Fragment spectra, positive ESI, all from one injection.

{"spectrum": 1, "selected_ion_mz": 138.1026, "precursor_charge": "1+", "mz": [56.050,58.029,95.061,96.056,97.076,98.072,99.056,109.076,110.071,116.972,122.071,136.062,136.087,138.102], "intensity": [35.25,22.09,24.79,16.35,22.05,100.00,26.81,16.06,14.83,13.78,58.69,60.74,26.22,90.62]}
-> Fragments: 122.071 C6H8N3+, 98.072 C4H8N3+, 97.076 C5H9N2+, 96.056 C4H6N3+, 95.061 C5H7N2+, 56.050 C3H6N+. Composition C7H12N3+; not identified further. Eluted at 4.3 min.

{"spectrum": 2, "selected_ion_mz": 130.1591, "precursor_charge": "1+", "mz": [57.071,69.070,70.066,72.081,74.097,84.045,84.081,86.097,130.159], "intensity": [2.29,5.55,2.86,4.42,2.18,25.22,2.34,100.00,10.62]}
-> Main product ions: 86.097 C5H12N+, 69.070 C5H9+. Composition C8H20N+; not identified further. Eluted at 4.3 min.

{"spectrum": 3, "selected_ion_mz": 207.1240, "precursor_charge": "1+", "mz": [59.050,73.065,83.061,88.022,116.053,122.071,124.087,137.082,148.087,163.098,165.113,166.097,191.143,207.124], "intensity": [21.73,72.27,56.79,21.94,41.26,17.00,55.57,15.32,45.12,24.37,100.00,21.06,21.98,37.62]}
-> Ion formula probably C10H15N4O+. Eluted at 4.3 min.

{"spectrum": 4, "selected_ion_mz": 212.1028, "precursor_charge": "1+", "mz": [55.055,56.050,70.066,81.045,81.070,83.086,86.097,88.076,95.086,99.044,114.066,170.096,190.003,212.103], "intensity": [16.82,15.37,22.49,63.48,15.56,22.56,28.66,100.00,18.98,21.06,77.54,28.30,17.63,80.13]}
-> Peaks explained: 114.066 C4H8N3O+, 88.076 C4H10NO+, 86.097 C5H12N+, 83.086 C6H11+, 81.045 C4H5N2+, 70.066 C4H8N+. Composition C9H14N3O3+; not identified further. Eluted at 4.4 min.

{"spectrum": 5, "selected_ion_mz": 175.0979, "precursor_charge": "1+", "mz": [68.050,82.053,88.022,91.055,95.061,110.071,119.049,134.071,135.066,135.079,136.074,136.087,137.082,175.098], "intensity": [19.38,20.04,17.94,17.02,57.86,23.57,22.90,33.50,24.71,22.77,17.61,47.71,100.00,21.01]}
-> Assigned ions: 137.082 C6H9N4+, 136.087 C7H10N3+, 134.071 C7H8N3+, 95.061 C5H7N2+. Ion formula probably C9H11N4+. Eluted at 4.4 min.

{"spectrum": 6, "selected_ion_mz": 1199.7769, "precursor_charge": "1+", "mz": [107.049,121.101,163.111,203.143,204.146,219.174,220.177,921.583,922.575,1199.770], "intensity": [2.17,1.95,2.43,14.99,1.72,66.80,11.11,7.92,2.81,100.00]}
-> Fragment formulas: 219.174 C15H23O+, 203.143 C14H19O+. C73H108O12, seen as [M+Na]+; assigned to Antioxidant 1010, CC(C)(C)c1cc(CCC(=O)OCC(COC(=O)CCc2cc(C(C)(C)C)c(O)c(C(C)(C)C)c2)(COC(=O)CCc2cc(C(C)(C)C)c(O)c(C(C)(C)C)c2)COC(=O)CCc2cc(C(C)(C)C)c(O)c(C(C)(C)C)c2)cc(C(C)(C)C)c1O. Eluted at 4.4 min.
Structure candidates for C73H108O12 [M+Na]+, most likely first: Antioxidant 1010, CC(C)(C)c1cc(CCC(=O)OCC(COC(=O)CCc2cc(C(C)(C)C)c(O)c(C(C)(C)C)c2)(COC(=O)CCc2cc(C(C)(C)C)c(O)c(C(C)(C)C)c2)COC(=O)CCc2cc(C(C)(C)C)c(O)c(C(C)(C)C)c2)cc(C(C)(C)C)c1O 0.94; not listed 0.06

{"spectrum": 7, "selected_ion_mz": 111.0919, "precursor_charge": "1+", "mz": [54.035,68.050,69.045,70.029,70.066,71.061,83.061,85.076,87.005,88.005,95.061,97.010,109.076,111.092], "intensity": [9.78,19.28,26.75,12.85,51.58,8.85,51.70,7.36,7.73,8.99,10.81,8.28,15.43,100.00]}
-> Fragment formulas: 83.061 C4H7N2+, 70.066 C4H8N+, 69.045 C3H5N2+. Composition C6H11N2+; not identified further. Eluted at 4.5 min.

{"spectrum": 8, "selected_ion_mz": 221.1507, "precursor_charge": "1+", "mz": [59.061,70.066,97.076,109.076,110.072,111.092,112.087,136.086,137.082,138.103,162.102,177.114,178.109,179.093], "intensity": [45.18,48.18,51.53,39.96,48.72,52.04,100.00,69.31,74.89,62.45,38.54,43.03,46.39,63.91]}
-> Composition C10H17N6+; not identified further. Another ion of the same compound would help confirm this. Eluted at 4.5 min.

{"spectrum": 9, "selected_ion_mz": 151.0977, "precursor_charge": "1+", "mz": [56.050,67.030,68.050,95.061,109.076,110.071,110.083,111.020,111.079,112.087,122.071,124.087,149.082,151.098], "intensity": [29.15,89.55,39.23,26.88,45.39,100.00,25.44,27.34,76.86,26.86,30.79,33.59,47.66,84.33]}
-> Composition C7H11N4+; not identified further. Eluted at 4.5 min.

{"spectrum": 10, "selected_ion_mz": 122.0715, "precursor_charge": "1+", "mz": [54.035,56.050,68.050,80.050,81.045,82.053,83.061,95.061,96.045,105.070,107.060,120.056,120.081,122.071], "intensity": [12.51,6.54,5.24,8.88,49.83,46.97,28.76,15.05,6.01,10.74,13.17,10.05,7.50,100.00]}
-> Main product ions: 83.061 C4H7N2+, 81.045 C4H5N2+. Composition C6H8N3+; not identified further. Possibly an in-source product of scan 9. Eluted at 4.6 min.

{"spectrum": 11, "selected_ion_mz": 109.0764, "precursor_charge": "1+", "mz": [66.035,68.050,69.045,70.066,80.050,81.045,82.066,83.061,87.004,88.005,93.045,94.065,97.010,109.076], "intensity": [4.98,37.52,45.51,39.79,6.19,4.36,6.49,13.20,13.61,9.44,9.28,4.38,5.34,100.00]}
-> Assigned ions: 70.066 C4H8N+, 69.045 C3H5N2+. Composition C6H9N2+; not identified further. Eluted at 4.6 min.

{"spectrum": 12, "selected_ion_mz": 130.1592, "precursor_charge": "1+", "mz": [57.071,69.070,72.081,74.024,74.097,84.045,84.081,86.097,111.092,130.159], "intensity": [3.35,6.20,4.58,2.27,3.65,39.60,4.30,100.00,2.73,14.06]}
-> Fragments: 86.097 C5H12N+, 72.081 C4H10N+, 69.070 C5H9+. Composition C8H20N+; not identified further. Eluted at 4.6 min.

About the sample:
MS platform: Q Exactive Plus
Study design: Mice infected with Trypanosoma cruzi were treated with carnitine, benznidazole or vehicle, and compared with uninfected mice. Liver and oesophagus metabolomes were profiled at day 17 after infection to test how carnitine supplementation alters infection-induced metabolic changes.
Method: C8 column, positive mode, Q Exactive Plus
Run type: pooled QC
Title: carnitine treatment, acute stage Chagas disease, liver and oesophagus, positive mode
